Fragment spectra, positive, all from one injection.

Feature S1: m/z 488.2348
245.102 100.0 "C11H17O6+" / 101.060 73.2 "C5H9O2+" / 145.050 50.4 "C6H9O4+" / 127.039 50.2 "C6H7O3+" / 119.070 42.6 "C5H11O3+" / 227.092 37.2 "C11H15O5+" / 83.050 36.0 "C5H7O+" / 85.029 23.6 "C4H5O2+" / 209.080 23.2 "C11H13O4+" / 187.060 22.1 "C8H11O5+" / 263.112 21.6 "C11H19O7+" / 291.145 18.6 "C13H23O7+" / 59.050 16.7 "C3H7O+" / 97.029 16.5 "C5H5O2+" / 177.054 8.5 / 126.138 8.4 / 73.065 7.7 "C4H9O+" / 244.108 7.2 / 109.029 7.0 "C6H5O2+" / 381.684 6.6 / 454.305 6.5 / 169.800 6.3
Which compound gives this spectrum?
C19H38NO13+; most likely C19H34O13 as [M+NH4]+. No structure assigned. Confidence 0.99. Elutes at 3.3 min.

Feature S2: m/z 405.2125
225.148 100.0 "C13H21O3+" / 207.138 69.6 "C13H19O2+" / 135.080 38.8 "C9H11O+" / 189.127 32.4 "C13H17O+" / 177.127 29.4 "C12H17O+" / 97.065 23.4 "C6H9O+" / 147.117 22.8 "C11H15+" / 149.096 17.1 "C10H13O+" / 161.132 9.9 "C12H17+" / 119.086 8.8 "C9H11+" / 195.138 8.2 "C12H19O2+" / 107.086 8.2 "C8H11+" / 171.117 7.0 "C13H15+" / 167.106 6.4 "C10H15O2+" / 165.128 6.3 "C11H17O+" / 105.070 5.8 "C8H9+" / 145.101 5.5 "C11H13+" / 125.096 5.4 "C8H13O+" / 179.143 5.1 "C12H19O+" / 243.159 4.6 "C13H23O4+" / 151.075 4.6 "C9H11O2+" / 337.229 4.6
Identity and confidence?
C19H33O9+; most likely C19H32O9 as [M+H]+. No structure assigned. Confidence 0.94. Elutes at 3.4 min.

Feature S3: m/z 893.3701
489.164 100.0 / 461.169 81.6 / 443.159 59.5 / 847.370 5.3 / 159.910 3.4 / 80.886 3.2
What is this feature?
No annotation. Elutes at 3.4 min.

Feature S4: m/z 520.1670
323.076 100.0 "C15H15O8+" / 205.049 54.9 "C11H9O4+" / 217.050 10.1 "C12H9O4+" / 277.071 8.9 "C14H13O6+" / 85.029 7.4 "C4H5O2+" / 341.087 5.0 "C15H17O9+" / 259.059 4.2 "C14H11O5+" / 145.050 4.2 "C6H9O4+" / 163.039 3.9 / 201.054 3.6 / 127.039 3.0 / 337.200 2.6 / 305.066 2.4 / 215.072 2.4 / 243.065 2.3 / 177.055 2.3 / 295.082 2.3 / 97.029 2.1
Best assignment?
C21H30NO14+; most likely C21H26O14 as [M+NH4]+. No structure assigned. Confidence 0.99. Elutes at 3.4 min.

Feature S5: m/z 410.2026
202.107 100.0 "C9H16NO4+" / 328.139 45.6 "C15H22NO7+" / 220.118 30.4 "C9H18NO5+" / 184.097 26.2 "C9H14NO3+" / 90.055 19.0 "C3H8NO2+" / 262.128 18.6 "C11H20NO6+" / 364.160 17.1 "C15H26NO9+" / 234.097 11.0 "C9H16NO6+" / 116.034 10.6 "C4H6NO3+" / 109.029 10.2 "C6H5O2+" / 346.148 10.1 / 211.096 10.1 "C11H15O4+" / 230.103 8.4 "C10H16NO5+" / 199.060 7.6 "C9H11O5+" / 127.039 7.6 "C6H7O3+" / 217.071 6.9 "C9H13O6+" / 310.129 6.6 "C15H20NO6+" / 216.087 5.7 "C9H14NO5+" / 132.065 4.6 "C5H10NO3+" / 198.076 4.6 "C9H12NO4+" / 174.113 4.4 "C8H16NO3+" / 72.045 4.4 "C3H6NO+"
Best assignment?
Composition C17H32NO10+; not identified further. Confidence 0.99. Elutes at 3.5 min.

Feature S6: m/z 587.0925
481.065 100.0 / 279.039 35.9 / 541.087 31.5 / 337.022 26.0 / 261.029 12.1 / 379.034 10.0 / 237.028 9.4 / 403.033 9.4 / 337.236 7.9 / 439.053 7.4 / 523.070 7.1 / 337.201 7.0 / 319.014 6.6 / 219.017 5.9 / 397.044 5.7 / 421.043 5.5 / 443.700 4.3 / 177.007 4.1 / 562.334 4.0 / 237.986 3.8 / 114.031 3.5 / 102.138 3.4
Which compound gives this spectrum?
Unassigned. Elutes at 3.5 min.

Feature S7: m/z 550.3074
133.086 100.0 "C6H13O3+" / 89.060 85.0 "C4H9O2+" / 371.228 80.1 "C16H35O9+" / 177.112 40.7 "C8H17O4+" / 221.139 6.9 "C10H21O5+" / 327.200 5.4 "C14H31O8+" / 283.176 4.0 / 523.022 3.5 / 408.105 3.4 / 479.672 3.3 / 341.307 3.3 / 531.578 3.2 / 132.970 3.0 / 72.982 3.0 / 191.053 3.0
Identity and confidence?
C22H48NO14+; most likely C22H44O14 as [M+NH4]+. No structure assigned. Likely class: Organooxygen compounds. Confidence 0.98. Elutes at 3.5 min.
Candidates for C22H44O14 [M+NH4]+, with the chance of each: 20% OCCOCCOCCOCCOCCOCCOCCOCCOC1OC(CO)C(O)C(O)C1O (in silico) | 80% not listed

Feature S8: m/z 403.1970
223.133 100.0 "C13H19O3+" / 241.143 84.6 "C13H21O4+" / 181.122 71.6 "C11H17O2+" / 205.122 71.3 "C13H17O2+" / 403.196 67.9 "C19H31O9+ precursor" / 179.106 67.6 "C11H15O2+" / 145.101 64.7 "C11H13+" / 163.112 40.1 "C11H15O+" / 85.029 30.8 "C4H5O2+" / 123.081 23.6 "C8H11O+" / 167.107 21.5 "C10H15O2+" / 193.122 21.0 "C12H17O2+" / 177.127 18.7 "C12H17O+" / 149.096 17.0 "C10H13O+" / 127.039 13.9 "C6H7O3+" / 145.049 12.7 "C6H9O4+" / 135.117 12.2 "C10H15+" / 83.050 11.3 "C5H7O+" / 121.102 10.3 "C9H13+" / 161.096 9.5 "C11H13O+" / 159.117 8.7 "C12H15+" / 137.096 8.4 "C9H13O+"
Which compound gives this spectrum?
C19H31O9+; most likely C19H30O9 as [M+H]+. No structure assigned. Confidence 0.72. Elutes at 3.6 min.

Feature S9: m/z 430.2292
145.050 100.0 "C6H9O4+" / 85.029 82.7 "C4H5O2+" / 127.039 38.3 "C6H7O3+" / 163.060 35.3 "C6H11O5+" / 97.029 15.5 "C5H5O2+" / 91.039 7.3 "C3H7O3+" / 109.029 5.0 "C6H5O2+" / 251.149 4.3 "C11H23O6+" / 69.034 3.5 / 61.029 3.0 / 99.044 2.8
Best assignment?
C17H36NO11+; most likely C17H32O11 as [M+NH4]+. No structure assigned. Confidence 0.93. Elutes at 3.6 min.
Candidates for C17H32O11 [M+NH4]+, with the chance of each: 7% CCCCCOC1OC(CO)C(OC2OC(CO)C(O)C(O)C2O)C(O)C1O | 4% CCCC(C)OC1OC(COC2OC(CO)C(O)C(O)C2O)C(O)C(O)C1O | 3% Isopentyl gentiobioside, CC(C)CCOC1OC(COC2OC(CO)C(O)C(O)C2O)C(O)C(O)C1O | 86% not listed

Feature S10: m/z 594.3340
133.086 100.0 "C6H13O3+" / 89.060 99.5 "C4H9O2+" / 415.254 56.1 "C18H39O10+" / 177.112 39.6 "C8H17O4+" / 221.138 6.0 "C10H21O5+" / 371.226 6.0 / 87.045 5.8 "C4H7O2+" / 327.201 5.0 "C14H31O8+" / 283.175 3.5 / 131.070 2.9 / 107.071 2.3 / 175.097 2.0
Annotation?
C24H52NO15+; most likely C24H48O15 as [M+NH4]+. No structure assigned. Confidence 0.99. Elutes at 3.6 min.
Candidates for C24H48O15 [M+NH4]+, with the chance of each: 21% OCCOCCOCCOCCOCCOCCOCCOCCOCCOC1OC(CO)C(O)C(O)C1O (in silico) | 79% not listed

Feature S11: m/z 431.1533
431.153 100.0 "C17H28NaO11+ precursor" / 369.151 12.5 "C16H26NaO8+" / 371.131 4.1 "C15H24NaO9+" / 287.111 3.5 "C11H20NaO7+" / 329.119 1.9 / 85.029 1.8 "C4H5O2+" / 427.441 1.4 / 127.039 1.3 "C6H7O3+" / 307.108 1.3 / 289.943 1.3 / 136.010 1.2 / 74.069 1.0 / 65.977 0.9
Annotation?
C17H28NaO11+; most likely C17H28O11 as [M+Na]+. No structure assigned. Likely class: Saccharolipids. Confidence 0.94. Elutes at 3.7 min.

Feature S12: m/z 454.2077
183.065 100.0 "C9H11O4+" / 209.081 55.4 "C11H13O4+" / 155.070 28.9 "C8H11O3+" / 127.076 21.1 "C7H11O2+" / 177.055 12.4 "C10H9O3+" / 181.086 7.8 "C10H13O3+" / 149.060 5.4 "C9H9O2+" / 191.070 5.1 "C11H11O3+" / 123.045 4.5 "C7H7O2+" / 163.039 4.0 / 343.116 3.6 / 192.078 3.4 / 125.060 3.3 / 167.070 3.3 / 375.142 3.0
Best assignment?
C22H32NO9+; most likely C22H28O9 as [M+NH4]+. No structure assigned. Confidence 0.96. Elutes at 3.7 min.
Candidates for C22H28O9 [M+NH4]+, with the chance of each: 18% COc1cc(C(O)C(CO)Oc2c(OC)cc(C=CCO)cc2OC)cc(OC)c1O | 82% not listed

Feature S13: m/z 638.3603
89.060 100.0 "C4H9O2+" / 133.086 83.8 "C6H13O3+" / 459.280 33.1 "C20H43O11+" / 177.112 33.0 "C8H17O4+" / 87.045 6.3 "C4H7O2+" / 221.139 5.5 "C10H21O5+" / 131.070 4.1 "C6H11O3+" / 371.228 3.6 / 175.097 2.9 / 283.174 2.9 / 107.071 2.9 / 415.254 2.8 / 239.149 2.3 / 117.091 2.0
Annotation?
C26H56NO16+; most likely C26H52O16 as [M+NH4]+. No structure assigned. Confidence 0.97. Elutes at 3.8 min.
Candidates for C26H52O16 [M+NH4]+, with the chance of each: 18% OCCOCCOCCOCCOCCOCCOCCOCCOCCOCCOC1OC(CO)C(O)C(O)C1O (in silico) | 4% OCCOCCOCCOCCOCCOCCOCCOCCOCCOCCOCC1OC(O)C(O)C(O)C1O | 78% not listed

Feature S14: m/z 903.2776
287.055 100.0 "C15H11O6+" / 595.166 36.8 "C27H31O15+" / 449.108 28.2 "C21H21O11+" / 757.216 12.3 / 611.160 9.7 "C27H31O16+" / 85.029 6.7 "C4H5O2+" / 522.362 4.4 / 448.430 4.3 / 305.704 3.7 / 181.134 3.6 / 312.361 3.4 / 71.050 3.4 / 63.968 2.9
Which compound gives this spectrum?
C39H51O24+; most likely C39H50O24 as [M+H]+. No structure assigned. Likely class: Flavonoids. Confidence 1.00. Elutes at 3.8 min.

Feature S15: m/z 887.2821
271.060 100.0 "C15H11O5+" / 579.170 48.6 "C27H31O14+" / 433.113 43.2 "C21H21O10+" / 741.222 16.7 "C33H41O19+" / 85.029 11.1 "C4H5O2+" / 71.050 5.3 "C4H7O+" / 595.163 4.5 / 129.055 2.8
What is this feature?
C39H51O23+; most likely C39H50O23 as [M+H]+. No structure assigned. Confidence 0.99. Elutes at 3.8 min.
Candidates for C39H50O23 [M+H]+, with the chance of each: 6% CC1OC(OCC2OC(Oc3cc(O)c4c(=O)cc(-c5ccc(OC6OC(CO)C(O)C(O)C6O)cc5)oc4c3)C(OC3OC(C)C(O)C(O)C3O)C(O)C2O)C(O)C(O)C1O (in silico) | 5% CC1OC(OCC2OC(Oc3ccc(-c4cc(=O)c5c(O)cc(OC6OC(CO)C(O)C(O)C6OC6OC(C)C(O)C(O)C6O)cc5o4)cc3)C(O)C(O)C2O)C(O)C(O)C1O (in silico) | 4% CC1OC(OCC2OC(Oc3ccc(-c4cc(=O)c5c(O)cc(OC6OC(COC7OC(C)C(O)C(O)C7O)C(O)C(O)C6O)cc5o4)cc3)C(O)C(O)C2O)C(O)C(O)C1O (in silico) | 85% not listed

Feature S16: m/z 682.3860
89.060 100.0 "C4H9O2+" / 133.086 93.9 "C6H13O3+" / 177.112 37.5 "C8H17O4+" / 503.306 32.3 "C22H47O12+" / 177.054 9.2 "C10H9O3+" / 221.138 8.9 "C10H21O5+" / 337.186 8.7 "C15H29O8+" / 87.044 7.4 "C4H7O2+" / 131.070 5.2 "C6H11O3+" / 198.140 3.7 / 65.089 3.6 / 59.087 3.5
Which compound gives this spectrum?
C28H60NO17+; most likely C28H56O17 as [M+NH4]+. No structure assigned. Likely class: Organooxygen compounds. Confidence 0.93. Elutes at 3.9 min.
Candidates for C28H56O17 [M+NH4]+, with the chance of each: 16% OCCOCCOCCOCCOCCOCCOCCOCCOCCOCCOCCOC1OC(CO)C(O)C(O)C1O (in silico) | 84% not listed

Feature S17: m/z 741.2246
271.060 100.0 "C15H11O5+" / 433.113 26.0 "C21H21O10+" / 579.170 22.1 "C27H31O14+" / 85.029 3.0
What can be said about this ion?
C33H41O19+; most likely C33H40O19 as [M+H]+. No structure assigned. Confidence 0.95. Elutes at 3.9 min.

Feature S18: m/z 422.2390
225.148 100.0 "C13H21O3+" / 161.132 93.8 "C12H17+" / 179.143 43.4 "C12H19O+" / 207.138 22.7 "C13H19O2+" / 119.086 13.6 "C9H11+" / 105.070 10.4 "C8H9+" / 85.029 6.0 / 91.055 4.6 "C7H7+" / 197.153 3.2 / 121.101 3.0 "C9H13+" / 107.086 2.1 "C8H11+" / 145.049 2.1 / 243.159 2.0
What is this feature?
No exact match. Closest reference: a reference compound, CC1=C(COC2OC(CO)C(O)C(O)C2O)C(C(CO)C(=O)O)CC1 ([M+NH4]+ 380.1915), shifted by +42.0470 (+C3H6). 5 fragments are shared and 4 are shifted. So [M+NH4]+ of C19H32O9. The formula is firmer than the structure. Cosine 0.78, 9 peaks. Elutes at 3.9 min.

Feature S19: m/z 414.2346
85.029 100.0 "C4H5O2+" / 129.055 52.1 "C6H9O3+" / 71.050 49.3 "C4H7O+" / 147.065 27.1 "C6H11O4+" / 145.049 9.6 "C6H9O4+" / 337.195 7.5 / 127.039 7.3 "C6H7O3+" / 163.061 5.7 "C6H11O5+" / 164.092 5.2 "C6H14NO4+" / 337.161 4.9 / 311.787 4.4 / 157.919 4.1 / 408.934 4.0 / 112.961 4.0 / 311.232 4.0
What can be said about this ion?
C17H36NO10+; most likely C17H32O10 as [M+NH4]+. No structure assigned. Confidence 0.95. Elutes at 4.1 min.

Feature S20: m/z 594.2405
127.039 100.0 "C6H7O3+" / 145.050 62.2 "C6H9O4+" / 187.060 42.7 "C8H11O5+" / 271.082 34.7 "C12H15O7+" / 163.060 29.3 "C6H11O5+" / 85.029 27.1 "C4H5O2+" / 415.124 25.8 "C18H23O11+" / 433.134 22.2 "C18H25O12+" / 289.092 21.6 "C12H17O8+" / 103.039 19.0 "C4H7O3+" / 109.029 17.5 "C6H5O2+" / 91.055 15.0 "C7H7+" / 337.181 13.3 "C22H25O3+" / 307.103 11.9 "C12H19O9+" / 235.060 11.7 "C12H11O5+" / 397.114 10.5 / 97.029 9.4 "C5H5O2+" / 205.072 8.6 "C8H13O6+" / 337.217 8.3 "C23H29O2+" / 81.034 8.2 "C5H5O+" / 217.086 8.0 "C13H13O3+" / 313.094 7.7 "C14H17O8+"
Which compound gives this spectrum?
C25H40NO15+; most likely C25H36O15 as [M+NH4]+. No structure assigned. Confidence 0.95. Elutes at 4.1 min.

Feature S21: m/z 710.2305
323.091 100.0 "C19H15O5+" / 341.102 22.5 "C19H17O6+" / 449.124 17.6 / 485.143 14.1 "C25H25O10+" / 127.039 13.3 "C6H7O3+" / 109.029 9.4 "C6H5O2+" / 297.114 9.2 "C18H17O4+" / 675.192 7.5 "C32H35O16+" / 431.114 6.9 / 340.094 6.5 / 245.044 5.1 "C13H9O5+" / 337.148 4.2 "C14H25O9+" / 467.136 3.5 / 337.114 3.4 / 291.065 3.4 / 207.062 3.0 / 209.081 3.0 / 322.086 2.9 / 265.086 2.8 / 201.054 2.7 / 99.044 2.5 / 97.028 2.4
Best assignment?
C32H40NO17+; most likely C32H36O17 as [M+NH4]+. No structure assigned. Confidence 0.93. Elutes at 4.2 min.

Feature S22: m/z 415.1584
415.157 100.0 "C17H28NaO10+ precursor" / 347.095 14.6 "C12H20NaO10+" / 353.157 10.3 "C16H26NaO7+" / 345.080 6.2 "C12H18NaO10+" / 271.114 2.9 "C11H20NaO6+" / 355.136 2.2 "C15H24NaO8+" / 285.094 2.2 "C11H18NaO7+" / 127.039 1.7 "C6H7O3+" / 287.074 1.4 "C10H16NaO8+" / 253.144 1.0 "C14H21O4+" / 185.042 1.0 "C6H10NaO5+" / 167.071 0.8 "C9H11O3+" / 329.084 0.7 "C12H18NaO9+" / 253.106 0.7 "C11H18NaO5+" / 195.065 0.7 "C10H11O4+" / 285.062 0.6 / 172.221 0.5
Identity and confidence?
C17H28NaO10+; most likely C17H28O10 as [M+Na]+. No structure assigned. Confidence 0.96. Elutes at 4.4 min.
Candidates for C17H28O10 [M+Na]+, with the chance of each: 14% C=CC(C)(C)OC1OC(COC(=O)CC(C)(O)CC(=O)O)C(O)C(O)C1O (in silico) | 4% CC(C)=CCOC1OC(COC(=O)CC(C)(O)CC(=O)O)C(O)C(O)C1O (in silico) | 82% not listed

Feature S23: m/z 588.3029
202.107 100.0 "C9H16NO4+" / 328.139 77.6 "C15H22NO7+" / 364.160 58.7 "C15H26NO9+" / 220.118 31.0 "C9H18NO5+" / 262.129 24.8 "C11H20NO6+" / 184.097 24.4 "C9H14NO3+" / 207.138 20.9 "C13H19O2+" / 346.150 20.0 "C15H24NO8+" / 234.097 15.8 "C9H16NO6+" / 90.055 15.7 "C3H8NO2+" / 189.127 14.2 "C13H17O+" / 230.102 12.7 "C10H16NO5+" / 211.096 11.8 "C11H15O4+" / 310.128 11.7 "C15H20NO6+" / 217.070 8.0 "C9H13O6+" / 109.029 7.6 "C6H5O2+" / 116.034 7.0 "C4H6NO3+" / 216.087 6.9 "C9H14NO5+" / 199.060 5.3 "C9H11O5+" / 127.039 4.9 "C6H7O3+" / 198.076 4.4 "C9H12NO4+" / 132.066 4.4 "C5H10NO3+"
Identity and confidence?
Composition C28H46NO12+; not identified further. Confidence 0.95. Elutes at 4.4 min.

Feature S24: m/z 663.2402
177.055 100.0 "C10H9O3+" / 325.139 86.1 "C15H21N2O6+" / 307.129 45.8 "C15H19N2O5+" / 191.081 34.6 "C10H11N2O2+" / 145.028 5.2 "C9H5O2+" / 81.034 4.6 "C5H5O+" / 99.045 4.1 "C5H7O2+" / 339.107 3.4 / 289.119 2.7 / 439.232 2.1 / 163.039 2.0
Annotation?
Composition C31H39N2O14+; not identified further. Confidence 0.96. Elutes at 4.5 min.

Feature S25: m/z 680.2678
325.139 100.0 "C15H21N2O6+" / 177.055 74.9 "C10H9O3+" / 307.128 25.9 "C15H19N2O5+" / 191.081 16.5 "C10H11N2O2+" / 177.022 5.7 / 223.995 5.5 / 62.888 4.7 / 67.938 4.5
Which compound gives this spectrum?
Composition C31H42N3O14+; not identified further. Another ion of the same compound would help confirm this. Confidence 0.93. Elutes at 4.5 min.

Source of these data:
Organism or sample type: Trachycarpus fortunei
Acquired on: Orbitrap Fusion
Study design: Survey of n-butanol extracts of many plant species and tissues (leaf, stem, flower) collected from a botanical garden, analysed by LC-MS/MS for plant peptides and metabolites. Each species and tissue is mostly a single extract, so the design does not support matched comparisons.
Setting: botanical garden, adult live plants
Material: leaf
Project: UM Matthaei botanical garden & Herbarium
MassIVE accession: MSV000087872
